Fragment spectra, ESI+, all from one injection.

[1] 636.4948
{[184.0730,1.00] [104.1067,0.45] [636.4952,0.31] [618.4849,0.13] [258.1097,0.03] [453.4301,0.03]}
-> LPC 26:0, C34H70NO7P, [M+H]+ (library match). The spectrum gives chain length, not branching or attachment site. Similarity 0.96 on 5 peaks. tR 18.2 min.
Peak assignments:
104.1067 C5H14NO+
184.0730 C5H15NO4P+
453.4301 C29H57O3+ (C5H14NO4P lost)
636.4952 precursor

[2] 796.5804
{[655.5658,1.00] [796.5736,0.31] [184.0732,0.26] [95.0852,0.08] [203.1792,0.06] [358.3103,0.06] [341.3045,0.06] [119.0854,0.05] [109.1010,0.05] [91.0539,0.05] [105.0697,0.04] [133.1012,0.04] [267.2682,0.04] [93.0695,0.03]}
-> Ion formula C45H83NO8P+; adduct and structure open. tR 22.1 min.
Peak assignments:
91.0539 C7H7+
95.0852 C7H11+
105.0697 C8H9+
109.1010 C8H13+
119.0854 C9H11+
133.1012 C10H13+
184.0732 C5H15NO4P+
203.1792 C15H23+
341.3045 C21H41O3+
358.3103 C24H40NO+
655.5658 C43H75O4+ (C2H8NO4P lost)

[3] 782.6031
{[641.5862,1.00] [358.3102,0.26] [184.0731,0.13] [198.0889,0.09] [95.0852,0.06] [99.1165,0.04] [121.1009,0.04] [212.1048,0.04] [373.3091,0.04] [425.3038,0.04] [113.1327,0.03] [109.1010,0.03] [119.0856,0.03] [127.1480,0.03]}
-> Ion formula C45H85NO7P+; adduct and structure open. tR 22.9 min.
Peak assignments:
95.0852 C7H11+
99.1165 C7H15+
121.1009 C9H13+
184.0731 C5H15NO4P+
198.0889 C6H17NO4P+
358.3102 C24H40NO+
641.5862 C43H77O3+ (C2H8NO4P lost)

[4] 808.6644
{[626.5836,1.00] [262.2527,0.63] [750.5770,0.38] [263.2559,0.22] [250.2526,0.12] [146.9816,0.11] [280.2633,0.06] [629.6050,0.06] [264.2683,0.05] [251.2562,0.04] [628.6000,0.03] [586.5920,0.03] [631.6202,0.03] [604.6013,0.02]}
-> C48H90NO8+; most likely C48H89NO8 as [M+H]+. No structure assigned. tR 23.4 min.
Peak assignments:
250.2526 C17H32N+
262.2527 C18H32N+
264.2683 C18H34N+
280.2633 C18H34NO+
629.6050 C39H81O5+ (C9H9NO3 lost)

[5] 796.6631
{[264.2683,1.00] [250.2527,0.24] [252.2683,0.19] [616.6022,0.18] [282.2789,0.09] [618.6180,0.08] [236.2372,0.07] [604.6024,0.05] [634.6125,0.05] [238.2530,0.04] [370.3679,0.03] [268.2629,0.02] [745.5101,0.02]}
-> Fragments are those of a hexosylceramide. Mass fits HexCer 18:1;O2/23:1, C47H89NO8, as [M+H]+. tR 23.7 min.
Peak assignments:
236.2372 C16H30N+
238.2530 C16H32N+
250.2527 C17H32N+
252.2683 C17H34N+
264.2683 C18H34N+
282.2789 C18H36NO+
604.6024 C40H78NO2+ (C7H12O6 lost)
616.6022 C41H78NO2+ (C6H12O6 lost)
618.6180 C41H80NO2+ (C6H10O6 lost)
634.6125 C41H80NO3+ (C6H10O5 lost)

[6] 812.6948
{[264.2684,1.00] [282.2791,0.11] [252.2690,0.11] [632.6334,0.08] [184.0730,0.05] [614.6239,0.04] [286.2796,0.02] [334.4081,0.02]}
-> Head-group and chain ions give hexosylceramide: HexCer 18:1;O2/24:0, C48H93NO8, [M+H]+. tR 24.4 min.
Peak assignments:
252.2690 C17H34N+
264.2684 C18H34N+
282.2791 C18H36NO+
614.6239 C42H80NO+ (C6H14O7 lost)
632.6334 C42H82NO2+ (C6H12O6 lost)

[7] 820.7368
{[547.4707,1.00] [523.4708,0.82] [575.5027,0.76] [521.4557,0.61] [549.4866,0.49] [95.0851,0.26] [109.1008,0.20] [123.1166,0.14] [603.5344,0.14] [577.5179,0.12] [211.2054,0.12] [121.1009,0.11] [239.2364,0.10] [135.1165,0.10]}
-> Level 3: TG 48:2 | C51H94O6 | [M+NH4]+. Only the total of carbons and double bonds is known. tR 27.2 min.
Peak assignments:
95.0851 C7H11+
109.1008 C8H13+
121.1009 C9H13+
123.1166 C9H15+
135.1165 C10H15+
211.2054 C14H27O+
239.2364 C16H31O+
521.4557 C33H61O4+
523.4708 C33H63O4+
547.4707 C35H63O4+
549.4866 C35H65O4+
575.5027 C37H67O4+
577.5179 C37H69O4+
603.5344 C39H71O4+

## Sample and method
Acquired on: LTQ Velos ETD
This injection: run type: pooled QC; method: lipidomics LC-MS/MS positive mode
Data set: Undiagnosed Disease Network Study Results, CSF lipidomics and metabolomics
